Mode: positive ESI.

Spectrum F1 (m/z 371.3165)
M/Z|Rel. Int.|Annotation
83.0508|39|
101.0608|207|
129.0555|1000|C6H9O3+
131.0071|88|
147.0681|323|
147.9751|47|
149.0703|66|
172.9885|60|
184.8313|53|
213.0376|36|
241.0150|38|
241.1819|118|
248.9078|41|
258.9909|44|
259.1878|41|
271.9612|47|
272.9115|49|
282.9288|57|
284.9410|47|
293.2256|36|
293.9265|63|
301.1347|58|
304.1379|42|
306.9723|52|
331.2010|42|
336.9119|47|
341.2378|93|
360.9535|52|
Interpretation: Composition C22H43O4+; not identified further. Elutes at 0.4 min.

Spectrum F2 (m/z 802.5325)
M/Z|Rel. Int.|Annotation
83.0864|22|
86.0968|50|C5H12N+
99.0433|19|
106.8566|25|
123.0779|20|
125.0010|108|
146.9873|29|
151.0102|25|
159.1123|17|
169.0952|19|
181.9966|19|
184.0740|1000|C5H15NO4P+
185.0785|64|
244.0060|18|
272.0045|17|
353.1572|21|
379.1428|17|
445.9700|23|
497.9172|24|
519.2640|18|
576.4883|17|
615.3839|18|
619.4678|29|
623.4970|31|
658.3990|17|
743.4530|19|
778.8689|20|
799.6536|37|
Interpretation: Composition C46H77NO8P+; not identified further. Likely class: Glycerophospholipids. Elutes at 10.7 min.

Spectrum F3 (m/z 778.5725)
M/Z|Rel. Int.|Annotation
86.0985|18|
104.1086|20|
113.1332|12|
123.0458|13|
125.0009|80|
146.9795|19|
165.9546|11|
166.0642|16|
181.0850|19|
184.0741|1000|C5H15NO4P+
185.0773|47|
209.0740|10|
211.0501|12|
233.9811|12|
234.9649|17|
237.1074|11|
343.1729|12|
386.2778|11|
637.5560|100|C43H73O3+
638.5561|43|
639.6185|16|
693.8533|10|
693.9829|48|
694.9890|15|
736.0408|27|
775.6306|20|
776.5959|12|
778.5771|46|precursor
Interpretation: Composition C45H81NO7P+; not identified further. Elutes at 11.5 min.

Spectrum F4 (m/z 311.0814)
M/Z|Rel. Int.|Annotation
92.0508|36|
108.0453|75|C6H6NO+
124.0565|5|
141.0547|11|
154.0625|16|
155.0712|33|C8H11O3+
156.0127|167|
156.0779|352|
157.0140|11|
157.0851|14|
173.0569|18|
180.0732|5|
218.0233|54|C6H8N3O4S+
219.0259|8|
220.0205|5|
230.0810|6|
245.1056|49|
246.1077|8|
311.0816|1000|precursor
Interpretation: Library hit: Sulfadimethoxine; C12H14N4O4S; [M+H]+; COc1cc(NS(=O)(=O)c2ccc(N)cc2)nc(OC)n1. Ambiguous: Sulfadoxine (COc1ncnc(NS(=O)(=O)c2ccc(N)cc2)c1OC) fits too. (Benzenoids > Benzene and substituted derivatives). Elutes at 5.0 min.

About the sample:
Acquired on: maXis 4G
Run type: blank
Dataset: Nobel twin study blood plasma
